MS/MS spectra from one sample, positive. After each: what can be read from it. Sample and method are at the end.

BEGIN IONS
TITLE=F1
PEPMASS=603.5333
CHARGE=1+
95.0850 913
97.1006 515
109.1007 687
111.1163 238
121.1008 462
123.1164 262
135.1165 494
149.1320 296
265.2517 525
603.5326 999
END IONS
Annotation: Ion C39H71O4+, likely [M+H-H2O]+ of C39H72O5; structure open. Class: Glycerolipids. Confidence 0.96. Eluted at 1068 s.
Peak formulas, by exact mass: 95.0850: C7H11+ | 97.1006: C7H13+ | 109.1007: C8H13+ | 111.1163: C8H15+ | 121.1008: C9H13+ | 123.1164: C9H15+ | 135.1165: C10H15+ | 149.1320: C11H17+ | 265.2517: C18H33O+ | 603.5326: C39H71O4+ precursor

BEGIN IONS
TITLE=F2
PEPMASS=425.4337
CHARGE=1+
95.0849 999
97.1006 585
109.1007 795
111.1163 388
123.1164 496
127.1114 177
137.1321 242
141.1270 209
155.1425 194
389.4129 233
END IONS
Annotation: Ion C28H57O2+, likely [M+H]+ of C28H56O2; structure open. Class: Fatty Acyls. Confidence 0.99. Eluted at 1070 s.
Peak formulas, by exact mass: 95.0849: C7H11+ | 97.1006: C7H13+ | 109.1007: C8H13+ | 111.1163: C8H15+ | 123.1164: C9H15+ | 127.1114: C8H15O+ | 137.1321: C10H17+ | 141.1270: C9H17O+ | 155.1425: C10H19O+ | 389.4129: C28H53+ (loss of 2 H2O)

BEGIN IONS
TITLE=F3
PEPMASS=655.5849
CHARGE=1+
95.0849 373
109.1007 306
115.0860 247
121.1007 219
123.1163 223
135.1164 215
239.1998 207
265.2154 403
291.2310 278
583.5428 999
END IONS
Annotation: Ion C40H79O6+, likely [M+H]+ of C40H78O6; structure open. Confidence 0.95. Eluted at 1074 s.
Peak formulas, by exact mass: 95.0849: C7H11+ | 109.1007: C8H13+ | 121.1007: C9H13+ | 123.1163: C9H15+ | 135.1164: C10H15+ | 239.1998: C15H27O2+ | 265.2154: C17H29O2+ | 291.2310: C19H31O2+ | 583.5428: C40H71O2+ (loss of H8O4)

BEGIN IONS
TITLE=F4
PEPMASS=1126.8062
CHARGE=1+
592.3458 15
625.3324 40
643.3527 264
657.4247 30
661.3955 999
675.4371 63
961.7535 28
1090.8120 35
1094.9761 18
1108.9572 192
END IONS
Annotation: Not annotated. Eluted at 1081 s.

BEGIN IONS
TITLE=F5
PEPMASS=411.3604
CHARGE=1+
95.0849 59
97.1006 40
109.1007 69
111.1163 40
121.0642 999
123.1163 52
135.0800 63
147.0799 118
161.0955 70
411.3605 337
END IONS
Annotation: The ion is C29H47O+. Confidence 1.00. Eluted at 1084 s.
Peak formulas, by exact mass: 95.0849: C7H11+ | 109.1007: C8H13+ | 111.1163: C8H15+ | 121.0642: C8H9O+ | 123.1163: C9H15+ | 135.0800: C9H11O+ | 147.0799: C10H11O+ | 161.0955: C11H13O+ | 411.3605: C29H47O+ precursor

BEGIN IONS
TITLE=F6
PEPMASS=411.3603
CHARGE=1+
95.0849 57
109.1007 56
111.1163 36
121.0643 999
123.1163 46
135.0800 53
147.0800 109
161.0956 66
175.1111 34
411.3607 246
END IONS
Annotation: The ion is C29H47O+. Confidence 1.00. Eluted at 1094 s.
Peak formulas, by exact mass: 95.0849: C7H11+ | 109.1007: C8H13+ | 121.0643: C8H9O+ | 123.1163: C9H15+ | 135.0800: C9H11O+ | 147.0800: C10H11O+ | 161.0956: C11H13O+ | 411.3607: C29H47O+ precursor

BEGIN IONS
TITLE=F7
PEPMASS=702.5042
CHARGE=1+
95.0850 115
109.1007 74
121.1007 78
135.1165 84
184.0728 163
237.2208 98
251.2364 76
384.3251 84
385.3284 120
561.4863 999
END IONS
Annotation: The ion is C38H73NO8P+. Class: Glycerophospholipids. Confidence 1.00. Eluted at 1096 s.
Peak formulas, by exact mass: 95.0850: C7H11+ | 109.1007: C8H13+ | 121.1007: C9H13+ | 135.1165: C10H15+ | 184.0728: C5H15NO4P+ | 237.2208: C16H29O+ | 251.2364: C17H31O+ | 384.3251: C26H42NO+ | 385.3284: C23H45O4+ | 561.4863: C36H65O4+

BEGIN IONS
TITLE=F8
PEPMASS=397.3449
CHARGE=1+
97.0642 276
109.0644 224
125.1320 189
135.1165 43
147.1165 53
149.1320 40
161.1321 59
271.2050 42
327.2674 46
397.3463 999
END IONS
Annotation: The ion is C28H45O+. Confidence 1.00. Eluted at 1103 s.
Peak formulas, by exact mass: 97.0642: C6H9O+ | 109.0644: C7H9O+ | 125.1320: C9H17+ | 135.1165: C10H15+ | 147.1165: C11H15+ | 149.1320: C11H17+ | 161.1321: C12H17+ | 271.2050: C19H27O+ | 327.2674: C23H35O+ (loss of C5H10) | 397.3463: C28H45O+ precursor

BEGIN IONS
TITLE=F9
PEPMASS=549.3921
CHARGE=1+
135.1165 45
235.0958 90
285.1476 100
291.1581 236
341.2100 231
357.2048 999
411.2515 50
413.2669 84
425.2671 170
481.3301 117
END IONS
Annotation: Tentative composition C36H53O4+. Class: Prenol lipids. Confidence 0.79. Eluted at 1105 s.
Peak formulas, by exact mass: 135.1165: C10H15+ | 235.0958: C13H15O4+ | 285.1476: C18H21O3+ | 291.1581: C17H23O4+ | 341.2100: C22H29O3+ | 357.2048: C22H29O4+ | 411.2515: C26H35O4+ | 413.2669: C26H37O4+ | 425.2671: C27H37O4+ | 481.3301: C31H45O4+ (loss of C5H8)

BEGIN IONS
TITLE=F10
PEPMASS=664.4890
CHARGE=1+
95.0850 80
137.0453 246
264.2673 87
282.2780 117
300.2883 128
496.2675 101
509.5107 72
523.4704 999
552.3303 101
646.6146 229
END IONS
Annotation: Level 3: PE 30:0 | C35H70NO8P | [M+H]+. Only the total of carbons and double bonds is known. Eluted at 1107 s.
Peak formulas, by exact mass: 95.0850: C7H11+ | 264.2673: C18H34N+ | 282.2780: C18H36NO+ | 300.2883: C18H38NO2+ | 523.4704: C33H63O4+

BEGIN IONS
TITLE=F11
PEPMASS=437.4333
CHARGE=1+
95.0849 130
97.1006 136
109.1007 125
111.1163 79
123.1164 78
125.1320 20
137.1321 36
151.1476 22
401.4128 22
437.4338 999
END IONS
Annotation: The ion is C29H57O2+. Confidence 0.96. Eluted at 1109 s.
Peak formulas, by exact mass: 95.0849: C7H11+ | 97.1006: C7H13+ | 109.1007: C8H13+ | 111.1163: C8H15+ | 123.1164: C9H15+ | 125.1320: C9H17+ | 137.1321: C10H17+ | 151.1476: C11H19+ | 401.4128: C29H53+ (loss of 2 H2O) | 437.4338: C29H57O2+ precursor

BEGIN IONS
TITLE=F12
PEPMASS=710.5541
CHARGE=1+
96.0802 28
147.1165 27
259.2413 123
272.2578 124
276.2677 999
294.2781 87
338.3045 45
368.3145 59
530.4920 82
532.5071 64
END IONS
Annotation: Level 3: related to HexCer 34:3;O2, with +CH2 (+14.0157 Da). Likely C41H75NO8, observed as [M+H]+. Treat the relationship as a lead only. Eluted at 1109 s.
Peak formulas, by exact mass: 147.1165: C11H15+ | 259.2413: C19H31+ | 272.2578: C16H34NO2+ | 276.2677: C19H34N+ | 294.2781: C19H36NO+ | 338.3045: C21H40NO2+ | 368.3145: C22H42NO3+ | 530.4920: C35H64NO2+ | 532.5071: C35H66NO2+

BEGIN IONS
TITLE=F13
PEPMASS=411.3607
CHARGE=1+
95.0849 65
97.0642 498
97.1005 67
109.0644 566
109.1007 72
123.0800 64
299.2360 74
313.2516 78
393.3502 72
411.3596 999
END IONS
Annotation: Ion C29H47O+, likely [M+H]+ of C29H46O; structure open. Class: Steroids and steroid derivatives. Confidence 0.96. Eluted at 1115 s.
Structure candidates for C29H46O [M+H]+, most likely first: Stigmasta-4,22-dien-3-one, CCC(C=CC(C)C1CCC2C3CCC4=CC(=O)CCC4(C)C3CCC12C)C(C)C (0.21) | C=C(CCC(C)C1CCC2C3CCC4=CC(=O)CCC4(C)C3CCC12C)C(C)CC (0.03) | other (0.76)
Peak formulas, by exact mass: 95.0849: C7H11+ | 97.0642: C6H9O+ | 97.1005: C7H13+ | 109.0644: C7H9O+ | 109.1007: C8H13+ | 123.0800: C8H11O+ | 299.2360: C21H31O+ | 313.2516: C22H33O+ (loss of C7H14) | 393.3502: C29H45+ (loss of H2O) | 411.3596: C29H47O+ precursor

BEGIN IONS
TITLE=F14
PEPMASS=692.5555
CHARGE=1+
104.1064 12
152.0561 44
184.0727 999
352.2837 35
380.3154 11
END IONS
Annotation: ether phosphatidylcholine; PC O-30:0; C38H78NO7P; [M+H]+. Eluted at 1161 s.
Peak formulas, by exact mass: 184.0727: C5H15NO4P+

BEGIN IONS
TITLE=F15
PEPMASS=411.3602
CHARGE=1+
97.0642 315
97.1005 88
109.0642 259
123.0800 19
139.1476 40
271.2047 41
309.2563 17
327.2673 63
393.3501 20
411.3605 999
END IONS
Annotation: Ion C29H47O+, likely [M+H]+ of C29H46O; structure open. Confidence 0.98. Eluted at 1172 s.
Structure candidates for C29H46O [M+H]+, most likely first: Stigmasta-4,22-dien-3-one, CCC(C=CC(C)C1CCC2C3CCC4=CC(=O)CCC4(C)C3CCC12C)C(C)C (0.43) | C=C(C)C(C)(C)CCC(C)C1CCC2C3CCC4=CC(=O)CCC4(C)C3CCC12C (0.04) | CCC(=CCC(C)C)C(C)C1CCC2C3CCC4=CC(=O)CCC4(C)C3CCC12C (0.03) | other (0.50)
Peak formulas, by exact mass: 97.0642: C6H9O+ | 97.1005: C7H13+ | 109.0642: C7H9O+ | 123.0800: C8H11O+ | 139.1476: C10H19+ | 271.2047: C19H27O+ | 309.2563: C23H33+ | 327.2673: C23H35O+ (loss of C6H12) | 393.3501: C29H45+ (loss of H2O) | 411.3605: C29H47O+ precursor

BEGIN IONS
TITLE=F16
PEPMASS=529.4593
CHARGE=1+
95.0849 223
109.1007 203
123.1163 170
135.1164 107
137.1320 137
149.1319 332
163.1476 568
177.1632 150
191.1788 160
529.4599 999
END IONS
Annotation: Ion C35H61O3+, likely [M+H]+ of C35H60O3; structure open. Class: Prenol lipids. Confidence 0.71. Eluted at 1186 s.
Peak formulas, by exact mass: 95.0849: C7H11+ | 109.1007: C8H13+ | 123.1163: C9H15+ | 135.1164: C10H15+ | 137.1320: C10H17+ | 149.1319: C11H17+ | 163.1476: C12H19+ | 177.1632: C13H21+ | 191.1788: C14H23+ | 529.4599: C35H61O3+ precursor

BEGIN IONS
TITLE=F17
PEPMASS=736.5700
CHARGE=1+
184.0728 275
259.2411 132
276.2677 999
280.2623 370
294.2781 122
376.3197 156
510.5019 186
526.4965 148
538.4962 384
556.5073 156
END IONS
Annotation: Ion C43H78NO8+, likely [M+H]+ of C43H77NO8; structure open. Class: Sphingolipids. Confidence 0.90. Eluted at 1191 s.
Peak formulas, by exact mass: 184.0728: C9H12O4+• | 259.2411: C19H31+ | 276.2677: C19H34N+ | 280.2623: C18H34NO+ | 294.2781: C19H36NO+ | 376.3197: C24H42NO2+ | 510.5019: C36H64N+ | 526.4965: C36H64NO+ | 538.4962: C37H64NO+ | 556.5073: C37H66NO2+

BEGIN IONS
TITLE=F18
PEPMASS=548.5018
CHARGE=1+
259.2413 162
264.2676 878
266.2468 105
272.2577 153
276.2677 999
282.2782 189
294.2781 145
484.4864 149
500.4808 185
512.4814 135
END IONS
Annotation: Lipid: Cer 35:3;O2 (C35H65NO3, [M+H]+). Eluted at 1196 s.
Peak formulas, by exact mass: 259.2413: C19H31+ | 264.2676: C18H34N+ | 266.2468: C17H32NO+ | 272.2577: C16H34NO2+ | 276.2677: C19H34N+ | 282.2782: C18H36NO+ | 294.2781: C19H36NO+ | 484.4864: C34H62N+ (loss of CH2O2 + H2O) | 500.4808: C34H62NO+ (loss of CH4O2) | 512.4814: C35H62NO+ (loss of 2 H2O)

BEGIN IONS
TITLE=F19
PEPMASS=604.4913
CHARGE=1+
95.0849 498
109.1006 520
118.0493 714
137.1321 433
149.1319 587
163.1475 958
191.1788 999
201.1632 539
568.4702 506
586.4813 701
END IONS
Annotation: Ion C37H66NO5+, likely [M+H]+ of C37H65NO5; structure open. Class: Prenol lipids. Confidence 0.97. Eluted at 1204 s.
Peak formulas, by exact mass: 95.0849: C7H11+ | 109.1006: C8H13+ | 118.0493: C4H8NO3+ | 137.1321: C10H17+ | 149.1319: C11H17+ | 163.1475: C12H19+ | 191.1788: C14H23+ | 201.1632: C15H21+ | 568.4702: C37H62NO3+ (loss of 2 H2O) | 586.4813: C37H64NO4+ (loss of H2O)

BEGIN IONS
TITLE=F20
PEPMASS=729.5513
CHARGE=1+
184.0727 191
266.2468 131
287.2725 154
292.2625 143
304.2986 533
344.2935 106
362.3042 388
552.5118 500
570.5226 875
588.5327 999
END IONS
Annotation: The ion is C40H78N2O7P+. Class: Organic phosphoric acids and derivatives. Confidence 0.97. Eluted at 1207 s.
Peak formulas, by exact mass: 184.0727: C5H15NO4P+ | 266.2468: C17H32NO+ | 287.2725: C21H35+ | 292.2625: C19H34NO+ | 304.2986: C21H38N+ | 344.2935: C23H38NO+ | 362.3042: C23H40NO2+ | 552.5118: C38H66NO+ | 570.5226: C38H68NO2+ | 588.5327: C38H70NO3+

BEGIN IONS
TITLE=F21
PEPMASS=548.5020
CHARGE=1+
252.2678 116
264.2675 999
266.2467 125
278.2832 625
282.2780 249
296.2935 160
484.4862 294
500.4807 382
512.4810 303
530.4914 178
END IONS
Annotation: ceramide; Cer 35:3;O2; C35H65NO3; [M+H]+. Eluted at 1214 s.
Peak formulas, by exact mass: 252.2678: C17H34N+ | 264.2675: C18H34N+ | 266.2467: C17H32NO+ | 278.2832: C19H36N+ | 282.2780: C18H36NO+ | 296.2935: C19H38NO+ | 484.4862: C34H62N+ (loss of CH2O2 + H2O) | 500.4807: C34H62NO+ (loss of CH4O2) | 512.4810: C35H62NO+ (loss of 2 H2O) | 530.4914: C35H64NO2+ (loss of H2O)

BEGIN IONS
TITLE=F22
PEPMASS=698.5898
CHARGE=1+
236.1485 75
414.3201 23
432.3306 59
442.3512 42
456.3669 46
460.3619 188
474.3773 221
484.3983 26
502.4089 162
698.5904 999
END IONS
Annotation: Lipid: DGTS 31:0 (C41H79NO7, [M+H]+). Eluted at 1220 s.
Peak formulas, by exact mass: 236.1485: C10H22NO5+ | 414.3201: C23H44NO5+ | 432.3306: C23H46NO6+ | 442.3512: C25H48NO5+ | 456.3669: C26H50NO5+ | 460.3619: C25H50NO6+ | 474.3773: C26H52NO6+ | 484.3983: C28H54NO5+ | 502.4089: C28H56NO6+ | 698.5904: C41H80NO7+ precursor

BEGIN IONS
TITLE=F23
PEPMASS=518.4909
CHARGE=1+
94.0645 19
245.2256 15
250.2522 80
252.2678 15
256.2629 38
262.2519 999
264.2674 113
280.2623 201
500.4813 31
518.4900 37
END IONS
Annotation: Ion C34H64NO2+, likely [M+H-H2O]+ of C34H65NO3; structure open. Confidence 0.97. Eluted at 1221 s.
Peak formulas, by exact mass: 250.2522: C17H32N+ | 262.2519: C18H32N+ | 264.2674: C18H34N+ | 280.2623: C18H34NO+ | 518.4900: C34H64NO2+ precursor

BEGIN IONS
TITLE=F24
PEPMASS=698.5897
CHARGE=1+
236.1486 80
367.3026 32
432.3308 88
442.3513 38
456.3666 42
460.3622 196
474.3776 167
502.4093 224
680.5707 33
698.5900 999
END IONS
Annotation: Lipid: DGTS 31:0 (C41H79NO7, [M+H]+). Eluted at 1230 s.
Peak formulas, by exact mass: 236.1486: C10H22NO5+ | 432.3308: C23H46NO6+ | 442.3513: C25H48NO5+ | 456.3666: C26H50NO5+ | 460.3622: C25H50NO6+ | 474.3776: C26H52NO6+ | 502.4093: C28H56NO6+ | 698.5900: C41H80NO7+ precursor

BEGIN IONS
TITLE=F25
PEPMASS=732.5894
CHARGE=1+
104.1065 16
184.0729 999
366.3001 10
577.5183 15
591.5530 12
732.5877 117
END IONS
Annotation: ether phosphatidylcholine; PC O-33:1; C41H82NO7P; [M+H]+. Eluted at 1247 s.
Peak formulas, by exact mass: 184.0729: C5H15NO4P+ | 732.5877: C41H83NO7P+ precursor

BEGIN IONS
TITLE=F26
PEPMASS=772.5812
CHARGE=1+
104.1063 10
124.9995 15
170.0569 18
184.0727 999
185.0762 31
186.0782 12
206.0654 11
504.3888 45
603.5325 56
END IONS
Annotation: The ion is C43H83NO8P+. Class: Glycerophospholipids. Confidence 1.00. Eluted at 1266 s.
Peak formulas, by exact mass: 184.0727: C5H15NO4P+ | 603.5325: C39H71O4+

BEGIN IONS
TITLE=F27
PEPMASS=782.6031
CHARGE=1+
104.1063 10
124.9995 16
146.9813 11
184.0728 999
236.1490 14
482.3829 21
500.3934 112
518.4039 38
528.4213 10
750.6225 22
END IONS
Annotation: The ion is C45H85NO7P+. Class: Glycerophospholipids. Confidence 0.99. Eluted at 1268 s.
Peak formulas, by exact mass: 184.0728: C5H15NO4P+

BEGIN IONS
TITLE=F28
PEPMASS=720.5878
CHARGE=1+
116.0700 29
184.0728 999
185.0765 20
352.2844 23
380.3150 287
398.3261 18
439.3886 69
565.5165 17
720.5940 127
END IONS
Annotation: ether phosphatidylcholine; PC O-32:0; C40H82NO7P; [M+H]+. Sum composition; the individual chains are not resolved. Eluted at 1270 s.
Peak formulas, by exact mass: 184.0728: C5H15NO4P+ | 380.3150: C23H42NO3+ | 720.5940: C40H83NO7P+ precursor

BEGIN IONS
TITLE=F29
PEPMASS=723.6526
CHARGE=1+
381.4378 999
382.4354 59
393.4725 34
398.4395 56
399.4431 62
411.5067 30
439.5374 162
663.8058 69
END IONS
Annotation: No annotation. Eluted at 1275 s.

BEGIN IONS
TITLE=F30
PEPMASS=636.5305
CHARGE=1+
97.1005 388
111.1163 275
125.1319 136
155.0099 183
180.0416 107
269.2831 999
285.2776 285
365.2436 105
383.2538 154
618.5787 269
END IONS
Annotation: Lipid PE O-30:0 (C35H74NO6P, [M+H]+); chains and positions are not fixed. Confidence 0.90. Eluted at 1277 s.
Peak formulas, by exact mass: 97.1005: C7H13+ | 111.1163: C8H15+ | 125.1319: C9H17+ | 155.0099: C3H8O5P+ | 180.0416: C5H11NO4P+ | 269.2831: C18H37O+ | 285.2776: C18H37O2+ | 365.2436: C18H38O5P+ | 383.2538: C18H40O6P+

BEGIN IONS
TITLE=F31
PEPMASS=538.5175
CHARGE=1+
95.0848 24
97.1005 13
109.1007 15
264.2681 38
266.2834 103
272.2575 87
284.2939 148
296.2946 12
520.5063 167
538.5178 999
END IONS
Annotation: Level 3: related to Cer 34:0;O3, with -H2O (-18.0106 Da). Ion formula C34H68NO3+. Likely change: water lost: an anhydro form, or an in-source dehydration ion of the same compound. The formula is firmer than the structure. Eluted at 1277 s.
Peak formulas, by exact mass: 95.0848: C7H11+ | 97.1005: C7H13+ | 109.1007: C8H13+ | 266.2834: C18H36N+ | 272.2575: C16H34NO2+ | 284.2939: C18H38NO+ | 520.5063: C34H66NO2+ (loss of H2O) | 538.5178: C34H68NO3+ precursor

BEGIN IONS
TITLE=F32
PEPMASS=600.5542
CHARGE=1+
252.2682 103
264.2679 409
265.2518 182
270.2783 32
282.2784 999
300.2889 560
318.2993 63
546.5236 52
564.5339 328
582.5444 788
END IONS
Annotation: Ion C36H74NO5+, likely [M+H]+ of C36H73NO5; structure open. Confidence 0.99. Eluted at 1279 s.
Peak formulas, by exact mass: 252.2682: C17H34N+ | 264.2679: C18H34N+ | 265.2518: C18H33O+ | 282.2784: C18H36NO+ | 300.2889: C18H38NO2+ | 318.2993: C18H40NO3+ | 546.5236: C36H68NO2+ (loss of 3 H2O) | 564.5339: C36H70NO3+ (loss of 2 H2O) | 582.5444: C36H72NO4+ (loss of H2O)

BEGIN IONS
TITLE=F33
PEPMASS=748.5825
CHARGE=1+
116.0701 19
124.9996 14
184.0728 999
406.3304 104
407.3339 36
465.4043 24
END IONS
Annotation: PC 33:0, C41H82NO8P, [M+H]+; phosphatidylcholine by its class-specific fragments. Eluted at 1281 s.
Peak formulas, by exact mass: 184.0728: C5H15NO4P+ | 406.3304: C25H44NO3+

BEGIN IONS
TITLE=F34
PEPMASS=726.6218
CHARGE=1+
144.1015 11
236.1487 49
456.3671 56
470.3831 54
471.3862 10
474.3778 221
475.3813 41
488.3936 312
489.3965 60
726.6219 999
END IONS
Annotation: DGTS 33:0, C43H83NO7, [M+H]+; DGTS or DGTA betaine lipid by its class-specific fragments. Eluted at 1312 s.
Peak formulas, by exact mass: 236.1487: C10H22NO5+ | 456.3671: C26H50NO5+ | 470.3831: C27H52NO5+ | 474.3778: C26H52NO6+ | 488.3936: C27H54NO6+ | 726.6219: C43H84NO7+ precursor

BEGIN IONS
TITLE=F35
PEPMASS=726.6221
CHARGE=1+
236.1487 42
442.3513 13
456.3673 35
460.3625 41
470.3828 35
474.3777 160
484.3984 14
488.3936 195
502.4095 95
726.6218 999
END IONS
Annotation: DGTS or DGTA betaine lipid; DGTS 33:0; C43H83NO7; [M+H]+. Eluted at 1322 s.
Peak formulas, by exact mass: 236.1487: C10H22NO5+ | 442.3513: C25H48NO5+ | 456.3673: C26H50NO5+ | 460.3625: C25H50NO6+ | 470.3828: C27H52NO5+ | 474.3777: C26H52NO6+ | 484.3984: C28H54NO5+ | 488.3936: C27H54NO6+ | 502.4095: C28H56NO6+ | 726.6218: C43H84NO7+ precursor

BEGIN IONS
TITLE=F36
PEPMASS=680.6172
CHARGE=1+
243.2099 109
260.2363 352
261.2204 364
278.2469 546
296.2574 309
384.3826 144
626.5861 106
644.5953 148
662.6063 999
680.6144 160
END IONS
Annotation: Ion C42H82NO5+, likely [M+H]+ of C42H81NO5; structure open. Confidence 0.93. Eluted at 1325 s.
Peak formulas, by exact mass: 243.2099: C18H27+ | 260.2363: C18H30N+ | 261.2204: C18H29O+ | 278.2469: C18H32NO+ | 296.2574: C18H34NO2+ | 384.3826: C24H50NO2+ | 626.5861: C42H76NO2+ (loss of 3 H2O) | 644.5953: C42H78NO3+ (loss of 2 H2O) | 662.6063: C42H80NO4+ (loss of H2O) | 680.6144: C42H82NO5+ precursor

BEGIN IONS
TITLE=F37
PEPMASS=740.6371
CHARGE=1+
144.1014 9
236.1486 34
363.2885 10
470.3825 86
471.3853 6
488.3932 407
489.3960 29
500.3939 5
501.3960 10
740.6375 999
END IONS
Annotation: DGTS or DGTA betaine lipid; DGTS 34:0; C44H85NO7; [M+H]+. Eluted at 1343 s.
Peak formulas, by exact mass: 236.1486: C10H22NO5+ | 470.3825: C27H52NO5+ | 488.3932: C27H54NO6+ | 740.6375: C44H86NO7+ precursor

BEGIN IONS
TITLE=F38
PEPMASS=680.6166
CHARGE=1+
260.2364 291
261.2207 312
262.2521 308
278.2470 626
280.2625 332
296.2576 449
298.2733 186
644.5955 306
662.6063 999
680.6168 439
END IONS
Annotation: Ion C42H82NO5+, likely [M+H]+ of C42H81NO5; structure open. Confidence 0.90. Eluted at 1344 s.
Peak formulas, by exact mass: 260.2364: C18H30N+ | 261.2207: C18H29O+ | 262.2521: C18H32N+ | 278.2470: C18H32NO+ | 280.2625: C18H34NO+ | 296.2576: C18H34NO2+ | 298.2733: C18H36NO2+ | 644.5955: C42H78NO3+ (loss of 2 H2O) | 662.6063: C42H80NO4+ (loss of H2O) | 680.6168: C42H82NO5+ precursor

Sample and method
Source given for the study: soil microbial community
Mass spectrometer: LTQ Orbitrap Velos Pro
Method: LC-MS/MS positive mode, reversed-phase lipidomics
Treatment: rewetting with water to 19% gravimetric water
Material: arid grassland soil
Time: 20 min after wet-up
Project: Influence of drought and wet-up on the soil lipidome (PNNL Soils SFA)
